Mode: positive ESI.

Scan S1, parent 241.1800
strong (>30%): 81.0705 [C6H9+] 95.0860 [C7H11+] 107.0859 [C8H11+] 109.1015 [C8H13+] 121.1014 [C9H13+] 125.0962 187.1480 [C14H19+ (3 H2O lost)] 223.1691 [C14H23O2+ (H2O lost)]
medium (5-30%): 83.0861 [C6H11+] 97.1016 [C7H13+]
Call: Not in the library, but it fragments like FA 18:2;O offset by -56.0626 = -C4H8. Ion C14H25O3+, neutral C14H24O3. Most simply C4H8 fewer (shorter chain), position undetermined. The link is tentative. RT 3.5 min.

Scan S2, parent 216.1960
strong (>30%): 81.0705 [C6H9+] 85.1018 [C6H13+] 95.0860 [C7H11+] 155.1431 [C10H19O+ (C2H7NO lost)] 199.1694 [C12H23O2+ (NH3 lost)] 216.1959 [C12H26NO2+ (precursor)]
medium (5-30%): 97.1016 [C7H13+] 137.1326 [C10H17+ (C2H9NO2 lost)] 198.1853 [C12H24NO+ (H2O lost)] 200.1725
Call: Likely formula C12H25NO2 ([M+H]+, ion C12H26NO2+). Class: Organonitrogen compounds. RT 4.2 min.
Ranked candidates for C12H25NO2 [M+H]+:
  NAE 10:0, CCCCCCCCCC(=O)NCCO, p=0.46
  2-aminoethyl decanoate, CCCCCCCCCC(=O)OCCN, p=0.06
  not listed, p=0.48

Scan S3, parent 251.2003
strong (>30%): 81.0705 [C6H9+] 95.0860 [C7H11+] 109.1015 [C8H13+] 251.2004 [C16H27O2+ (precursor)]
medium (5-30%): 85.0654 [C5H9O+] 93.0704 [C7H9+] 107.0859 [C8H11+] 121.1014 [C9H13+] 123.1170 [C9H15+] 133.1013 [C10H13+]
Call: The ion is C16H27O2+. RT 3.3 min.

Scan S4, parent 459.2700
strong (>30%): 154.1226 [C9H16NO+] 416.2641 [C21H38NO7+ (HNCO lost)]
medium (5-30%): 97.1016 [C7H13+] 107.0859 [C8H11+] 109.1016 [C8H13+] 125.0963 137.0960 [C9H13O+] 189.1121 [C9H17O4+] 245.1379 [C12H21O5+] 417.2678
Call: Likely formula C22H38N2O8 ([M+H]+, ion C22H39N2O8+). RT 3.5 min.

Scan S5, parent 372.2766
strong (>30%): 76.0400 [C2H6NO2+] 81.0705 [C6H9+] 93.0704 [C7H9+] 95.0860 [C7H11+] 99.0809 [C6H11O+] 107.0859 [C8H11+] 109.1015 [C8H13+] 121.1014 [C9H13+] 125.0963 279.2318 [C18H31O2+ (C2H7NO3 lost)]
Call: Tentative composition C20H38NO5+. RT 4.3 min.

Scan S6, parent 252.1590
strong (>30%): 234.1487 [C14H20NO2+ (H2O lost)] 252.1590 [C14H22NO3+ (precursor)]
medium (5-30%): 109.0651 [C7H9O+] 120.0811 [C8H10N+] 175.1118 [C12H15O+ (C2H7NO2 lost)] 206.1538 [C13H20NO+ (CH2O2 lost)] 235.1521
weak (<5%): 123.0806 191.1044 235.1316
Call: The ion is C14H22NO3+. RT 2.3 min.

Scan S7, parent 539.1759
strong (>30%): 181.0496 [C9H9O4+]
medium (5-30%): 151.0390 [C8H7O3+] 182.0530 197.0809 [C10H13O4+] 199.0600 [C9H11O5+] 219.1016 [C13H15O3+] 325.0919 [C15H17O8+]
weak (<5%): 125.0599 [C7H9O2+] 155.0703 [C8H11O3+] 179.0703
Call: Likely formula C25H30O13 ([M+H]+, ion C25H31O13+). Class: Tannins. RT 2.6 min.
Ranked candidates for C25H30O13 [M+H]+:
  COc1cc(C(=O)CCO)ccc1OC1OC(COC(=O)c2cc(OC)c(O)c(OC)c2)C(O)C(O)C1O (in silico), p=0.09
  COc1cc(C(=O)CCOC2OC(COC(=O)c3cc(OC)c(O)c(OC)c3)C(O)C(O)C2O)ccc1O (in silico), p=0.03
  not listed, p=0.88

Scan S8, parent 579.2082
strong (>30%): 167.0703 [C9H11O3+] 579.2071 [C28H35O13+ (precursor)]
medium (5-30%): 168.0737 173.0597 [C11H9O2+] 181.0494 [C9H9O4+] 205.0855 [C12H13O3+] 233.0808 [C13H13O4+] 235.0965 [C13H15O4+] 387.1437 [C21H23O7+] 417.1542 [C22H25O8+]
Call: The ion is C28H35O13+. Class: Lignan glycosides. RT 2.6 min.
Ranked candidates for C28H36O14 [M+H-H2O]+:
  COc1cc(C2OCC3(OC4OC(CO)C(O)C(O)C4O)C(c4cc(OC)c(O)c(OC)c4)OCC23)cc(OC)c1O, p=0.15
  not listed, p=0.85

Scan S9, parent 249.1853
strong (>30%): 81.0705 [C6H9+] 93.0704 [C7H9+] 95.0860 [C7H11+] 113.0964 [C7H13O+] 123.0807 145.1012 [C11H13+] 163.1117 [C11H15O+ (C5H10O lost)] 214.1225 231.1744 [C16H23O+ (H2O lost)] 249.1848 [C16H25O2+ (precursor)]
Call: The ion is C16H25O2+. RT 3.9 min.

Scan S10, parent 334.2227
strong (>30%): 101.0601 [C5H9O2+] 111.0444 [C6H7O2+] 129.0547 [C6H9O3+] 135.1169 [C10H15+] 147.0652 [C6H11O4+] 153.1273 [C10H17O+] 171.1379 [C10H19O2+] 299.1850 [C16H27O5+ (H2O + NH3 lost)]
medium (5-30%): 83.0498 [C5H7O+] 281.1746 [C16H25O4+ (2 H2O + NH3 lost)]
Call: Likely formula C16H28O6 ([M+NH4]+, ion C16H32NO6+). RT 4.3 min.
Ranked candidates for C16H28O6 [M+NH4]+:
  O=C(O)CCCCCCCCCOC(=O)CCCCC(=O)O (in silico), p=0.17
  not listed, p=0.83

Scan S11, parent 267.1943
strong (>30%): 81.0705 [C6H9+] 93.0704 [C7H9+] 95.0860 [C7H11+] 107.0859 [C8H11+] 109.1015 [C8H13+] 121.1014 [C9H13+] 123.0807 137.0961 [C9H13O+] 147.1168 [C11H15+] 249.1885
Call: The ion is C16H27O3+. RT 3.8 min.

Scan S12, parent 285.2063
strong (>30%): 81.0705 [C6H9+] 95.0860 [C7H11+] 113.0964 [C7H13O+] 141.0909 [C8H13O2+] 249.1847 [C16H25O2+ (2 H2O lost)] 267.1953 [C16H27O3+ (H2O lost)]
medium (5-30%): 93.0704 [C7H9+] 107.0858 [C8H11+] 121.1013 [C9H13+] 123.0806
Call: Likely formula C16H28O4 ([M+H]+, ion C16H29O4+). RT 3.5 min.

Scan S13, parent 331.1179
strong (>30%): 137.0598 [C8H9O2+] 167.0703 [C9H11O3+] 331.1174 [C18H19O6+ (precursor)]
medium (5-30%): 81.0705 [C6H9+] 95.0860 [C7H11+] 109.1016 [C8H13+] 125.0962 211.0753 [C14H11O2+] 251.1641 288.0987 [C16H16O5+•]
Call: The ion is C18H19O6+. RT 3.9 min.

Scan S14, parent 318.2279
strong (>30%): 187.1481 [C14H19+] 205.1586 [C14H21O+] 247.1692 [C16H23O2+ (H9NO3 lost)] 265.1796 [C16H25O3+ (2 H2O + NH3 lost)] 283.1903 [C16H27O4+ (H2O + NH3 lost)]
medium (5-30%): 81.0705 [C6H9+] 95.0860 [C7H11+] 107.0859 [C8H11+] 125.0962 248.1724
Call: Likely formula C16H28O5 ([M+NH4]+, ion C16H32NO5+). RT 3.5 min.

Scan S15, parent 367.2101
strong (>30%): 251.1251 [C12H20NaO4+] 367.2093 [C18H32NaO6+ (precursor)]
medium (5-30%): 99.0445 [C5H7O2+] 109.0651 [C7H9O+] 252.1286 291.1566 [C15H24NaO4+ (C3H8O2 lost)] 293.1355 [C14H22NaO5+ (C4H10O lost)] 309.1669 [C15H26NaO5+ (C3H6O lost)] 349.1991 [C18H30NaO5+ (H2O lost)]
weak (<5%): 165.0909 [C10H13O2+]
Call: The ion is C18H32NaO6+. Another ion of the same compound would help confirm this. RT 3.0 min.

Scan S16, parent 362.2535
strong (>30%): 76.0399 [C2H6NO2+] 81.0705 [C6H9+] 95.0860 [C7H11+] 107.0859 [C8H11+] 109.1015 [C8H13+] 167.0702 [C9H11O3+] 233.1898 [C16H25O+] 251.2003 [C16H27O2+] 308.2218 [C18H30NO3+ (3 H2O lost)] 326.2323 [C18H32NO4+ (2 H2O lost)]
Call: Likely formula C18H35NO6 ([M+H]+, ion C18H36NO6+). Class: Carboxylic acids and derivatives. RT 3.0 min.
Ranked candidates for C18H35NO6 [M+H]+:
  O=C(O)CNC(=O)CCCCCCCC(O)C(O)CCCCCCO (in silico), p=0.16
  not listed, p=0.84

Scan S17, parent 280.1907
strong (>30%): 107.0495 [C7H7O+] 133.0649 [C9H9O+] 147.0804 [C10H11O+] 187.1117 [C13H15O+ (C3H11NO2 lost)] 262.1800 [C16H24NO2+ (H2O lost)] 280.1905 [C16H26NO3+ (precursor)]
medium (5-30%): 121.0650 [C8H9O+] 161.0960 [C11H13O+] 263.1836
weak (<5%): 108.0528
Call: The ion is C16H26NO3+. RT 2.8 min.

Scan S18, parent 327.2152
strong (>30%): 81.0705 [C6H9+] 83.0497 [C5H7O+] 93.0704 [C7H9+] 95.0496 [C6H7O+] 95.0860 [C7H11+] 99.0445 107.0859 [C8H11+] 109.0651 [C7H9O+] 125.0962 127.0755 [C7H11O2+]
Call: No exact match. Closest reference: FA 18:3;O2 ([M+H-H2O]+ 293.2111), shifted by +34.0055 (+H2O2). Ion formula C18H31O5+. The link is tentative. RT 3.0 min.

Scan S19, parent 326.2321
strong (>30%): 76.0400 [C2H6NO2+] 81.0705 [C6H9+] 95.0860 [C7H11+] 107.0859 [C8H11+] 109.1015 [C8H13+] 121.1014 [C9H13+] 137.0598 [C8H9O2+] 233.1899 [C16H25O+ (C2H7NO3 lost)] 251.2004 [C16H27O2+ (C2H5NO2 lost)] 326.2325 [C18H32NO4+ (precursor)]
Call: The ion is C18H32NO4+. Class: Carboxylic acids and derivatives. RT 2.9 min.

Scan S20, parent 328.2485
strong (>30%): 76.0400 [C2H6NO2+] 81.0705 [C6H9+] 83.0861 [C6H11+] 95.0860 [C7H11+] 97.1016 [C7H13+] 107.0860 [C8H11+] 109.1016 [C8H13+] 121.1014 [C9H13+] 271.2267 [C16H31O3+ (C2H3NO lost)] 293.2157
Call: The ion is C18H34NO4+. Class: Carboxylic acids and derivatives. RT 4.1 min.

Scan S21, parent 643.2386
strong (>30%): 167.0702 [C9H11O3+] 181.0495 [C9H9O4+] 191.0702 [C11H11O3+] 417.1542 [C22H25O8+]
medium (5-30%): 168.0737 173.0598 [C11H9O2+] 233.0806 [C13H13O4+] 235.0959 [C13H15O4+] 387.1436 [C21H23O7+] 418.1575
Call: Likely formula C33H38O13 ([M+H]+, ion C33H39O13+). Class: Furanoid lignans. RT 3.7 min.

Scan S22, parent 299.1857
strong (>30%): 101.0601 [C5H9O2+] 111.0444 [C6H7O2+] 129.0547 [C6H9O3+] 135.1169 [C10H15+] 153.1274 [C10H17O+]
medium (5-30%): 83.0497 [C5H7O+] 95.0860 [C7H11+] 97.0652 [C6H9O+] 107.0859 [C8H11+] 147.0652 [C6H11O4+]
Call: The ion is C16H27O5+. RT 4.3 min.

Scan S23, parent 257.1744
strong (>30%): 81.0705 [C6H9+] 95.0860 [C7H11+] 119.0858 [C9H11+] 121.1014 [C9H13+] 123.0807 133.1013 [C10H13+] 143.0704 [C7H11O3+] 147.1167 [C11H15+] 175.1481 [C13H19+ (CH6O4 lost)] 221.1535 [C14H21O2+ (2 H2O lost)]
Call: The ion is C14H25O4+. RT 4.0 min.

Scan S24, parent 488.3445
strong (>30%): 89.0603 [C4H9O2+] 133.0860 [C6H13O3+]
medium (5-30%): 87.0447 [C4H7O2+] 101.0965 [C6H13O+] 117.0913 [C6H13O2+] 145.1223 [C8H17O2+] 165.0910 [C10H13O2+] 177.1121 [C8H17O4+] 189.1484 [C10H21O3+] 471.3162 [C22H47O10+ (NH3 lost)]
Call: Likely formula C22H46O10 ([M+NH4]+, ion C22H50NO10+). Class: Organooxygen compounds. RT 3.4 min.
Ranked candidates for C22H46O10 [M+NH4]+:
  CCCCOCCOCCOCCOCCOCCOCCOCCOCCOCCO, p=0.38
  CC(C)COCCOCCOCCOCCOCCOCCOCCOCCOCCO, p=0.04
  CCC(C)OCCOCCOCCOCCOCCOCCOCCOCCOCCO, p=0.03
  not listed, p=0.55

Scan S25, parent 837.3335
strong (>30%): 167.0703 [C9H11O3+] 173.0597 [C11H9O2+] 205.0859 [C12H13O3+] 217.0859 [C13H13O3+] 330.1095 [C18H18O6+•]
medium (5-30%): 190.0624 [C11H10O3+•] 206.0893 235.0962 [C13H15O4+] 265.1069 [C14H17O5+] 383.1488 [C22H23O6+]
Call: The ion is C44H53O16+. RT 2.7 min.
Ranked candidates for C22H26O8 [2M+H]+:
  syringaresinol, COc1cc(C2OCC3C(c4cc(OC)c(O)c(OC)c4)OCC23)cc(OC)c1O, p=0.30
  not listed, p=0.70

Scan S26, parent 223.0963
strong (>30%): 149.0234 [C8H5O3+ (C4H10O lost)]
medium (5-30%): 150.0267 177.0546 [C10H9O3+ (C2H6O lost)]
weak (<5%): 178.0580
Call: [M+H]+ of C12H14O4: Diethyl phthalate, CCOC(=O)c1ccccc1C(=O)OCC. Class: Benzene and substituted derivatives. RT 4.5 min.
Ranked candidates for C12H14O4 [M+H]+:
  Diethyl phthalate, CCOC(=O)c1ccccc1C(=O)OCC, p=0.91
  not listed, p=0.09

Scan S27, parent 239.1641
strong (>30%): 81.0705 [C6H9+] 93.0704 [C7H9+] 95.0860 [C7H11+] 109.0651 [C7H9O+] 111.0807 [C7H11O+] 119.0857 [C9H11+] 123.0806 137.0960 [C9H13O+] 221.1534 [C14H21O2+ (H2O lost)] 239.1635 [C14H23O3+ (precursor)]
Call: The ion is C14H23O3+. RT 2.9 min.

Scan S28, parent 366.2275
strong (>30%): 366.2266 [C20H32NO5+ (precursor)]
medium (5-30%): 93.0704 [C7H9+] 95.0861 [C7H11+] 99.0446 [C5H7O2+] 107.0860 [C8H11+] 109.0652 [C7H9O+] 123.0807 125.0963 280.1516 349.2057
Call: The ion is C20H32NO5+. RT 3.8 min.

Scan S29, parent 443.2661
strong (>30%): 81.0705 [C6H9+] 95.0860 [C7H11+] 97.1017 [C7H13+] 99.0445 [C5H7O2+] 107.0859 [C8H11+] 125.0963 163.0753 [C10H11O2+] 163.1117 [C11H15O+] 217.1431 [C11H21O4+] 227.1277 [C12H19O4+]
Call: Likely formula C23H38O8 ([M+H]+, ion C23H39O8+). RT 4.2 min.

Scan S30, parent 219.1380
strong (>30%): 219.1379 [C14H19O2+ (precursor)]
medium (5-30%): 163.0753 [C10H11O2+ (C4H8 lost)]
weak (<5%): 81.0704 [C6H9+] 107.0859 [C8H11+] 109.0652 [C7H9O+] 119.0858 [C9H11+] 135.0804 161.1325 [C12H17+ (C2H2O2 lost)] 173.1325 [C13H17+ (CH2O2 lost)] 177.1273 [C12H17O+ (C2H2O lost)]
Call: The ion is C14H19O2+. RT 4.4 min.

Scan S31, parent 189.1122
strong (>30%): 97.1017 [C7H13+ (C2H4O4 lost)] 125.0963 189.1121 [C9H17O4+ (precursor)]
medium (5-30%): 81.0705 [C6H9+] 83.0861 [C6H11+] 98.1049 107.0859 [C8H11+ (CH6O4 lost)] 126.0996 133.1012 135.0805
Call: Likely formula C9H16O4 ([M+H]+, ion C9H17O4+). Class: Fatty Acyls. RT 2.8 min.
Ranked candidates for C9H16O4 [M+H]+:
  Azelaic acid, O=C(O)CCCCCCCC(=O)O, p=0.49
  3-ethylheptanedioic acid, CCC(CCCC(=O)O)CC(=O)O, p=0.03
  3,4-dimethylheptanedioic acid, CC(CCC(=O)O)C(C)CC(=O)O, p=0.03
  not listed, p=0.45

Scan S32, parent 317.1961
strong (>30%): 101.0601 [C5H9O2+] 111.0444 [C6H7O2+] 129.0547 [C6H9O3+] 135.1169 [C10H15+] 147.0652 [C6H11O4+] 153.1274 [C10H17O+] 171.1379 [C10H19O2+]
medium (5-30%): 83.0497 [C5H7O+] 97.0652 [C6H9O+] 281.1746 [C16H25O4+ (2 H2O lost)]
Call: Likely formula C16H28O6 ([M+H]+, ion C16H29O6+). RT 4.3 min.

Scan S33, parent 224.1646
strong (>30%): 107.0859 [C8H11+] 125.0962 134.0965 [C9H12N+ (C4H10O2 lost)] 143.1067 [C8H15O2+ (C5H7N lost)] 180.1746 [C12H22N+ (CO2 lost)] 206.1538 [C13H20NO+ (H2O lost)]
medium (5-30%): 81.0705 [C6H9+] 95.0860 [C7H11+] 121.1014 [C9H13+] 207.1382 [C13H19O2+ (NH3 lost)]
Call: The ion is C13H22NO2+. RT 3.7 min.

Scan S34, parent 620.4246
strong (>30%): 89.0602 [C4H9O2+] 133.0860 [C6H13O3+]
medium (5-30%): 87.0446 [C4H7O2+] 101.0965 [C6H13O+] 117.0913 [C6H13O2+] 145.1223 [C8H17O2+] 177.1121 [C8H17O4+] 189.1485 [C10H21O3+]
weak (<5%): 90.0635 603.3970
Call: Ion C28H62NO13+; neutral C28H58O13, RDBE 0; structure open. RT 3.5 min.

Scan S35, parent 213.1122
strong (>30%): 83.0861 [C6H11+] 95.0860 [C7H11+] 107.0495 [C7H7O+] 111.0808 [C7H11O+] 154.1226 155.1066 [C9H15O2+ (C2H2O2 lost)] 163.0754 [C10H11O2+ (CH6O2 lost)] 167.0703 [C9H11O3+ (C2H6O lost)] 213.1122 [C11H17O4+ (precursor)]
medium (5-30%): 175.0967 [C8H15O4+ (C3H2 lost)]
Call: The ion is C11H17O4+. RT 2.3 min.

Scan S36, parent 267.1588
strong (>30%): 209.1171 [C12H17O3+ (C3H6O lost)] 267.1585 [C15H23O4+ (precursor)]
medium (5-30%): 101.0601 [C5H9O2+] 121.1013 [C9H13+] 125.0598 [C7H9O2+] 149.0960 [C10H13O+] 167.1066 [C10H15O2+] 191.1065 [C12H15O2+ (C3H8O2 lost)] 210.1204 249.1483 [C15H21O3+ (H2O lost)]
Call: The ion is C15H23O4+. RT 2.7 min.

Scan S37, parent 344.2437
strong (>30%): 76.0399 [C2H6NO2+] 81.0704 [C6H9+] 95.0860 [C7H11+] 109.1015 [C8H13+] 251.2003 [C16H27O2+ (C2H7NO3 lost)] 326.2322 [C18H32NO4+ (H2O lost)]
medium (5-30%): 121.1013 [C9H13+] 233.1897 [C16H25O+] 308.2216 [C18H30NO3+ (2 H2O lost)] 310.2372
Call: Likely formula C18H33NO5 ([M+H]+, ion C18H34NO5+). Class: Carboxylic acids and derivatives. RT 3.5 min.
Ranked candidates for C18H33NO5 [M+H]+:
  O=C(O)CNC(=O)CCCCCCCCC(=O)CCCCCCO (in silico), p=0.09
  16-(carboxymethylamino)-16-oxohexadecanoic acid, O=C(O)CCCCCCCCCCCCCCC(=O)NCC(=O)O (in silico), p=0.03
  not listed, p=0.88

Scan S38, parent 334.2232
strong (>30%): 76.0399 [C2H6NO2+] 81.0704 [C6H9+] 95.0860 [C7H11+] 107.0858 [C8H11+] 121.1013 [C9H13+] 187.1481 [C14H19+] 205.1588 [C14H21O+] 215.1275 [C11H19O4+] 223.1690 [C14H23O2+] 298.2011 [C16H28NO4+ (2 H2O lost)]
Call: Likely formula C16H31NO6 ([M+H]+, ion C16H32NO6+). Class: Carboxylic acids and derivatives. RT 2.4 min.
Ranked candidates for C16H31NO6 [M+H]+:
  O=C(O)CNC(=O)CCCCCCCC(O)C(O)CCCCO (in silico), p=0.13
  not listed, p=0.87

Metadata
Listed for the study as a whole: Homo sapiens, environmental samples
Acquired on: Orbitrap (Q-Exactive)
Study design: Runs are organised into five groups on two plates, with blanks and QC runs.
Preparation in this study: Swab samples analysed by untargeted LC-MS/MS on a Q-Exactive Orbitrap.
Material: swab
Accession: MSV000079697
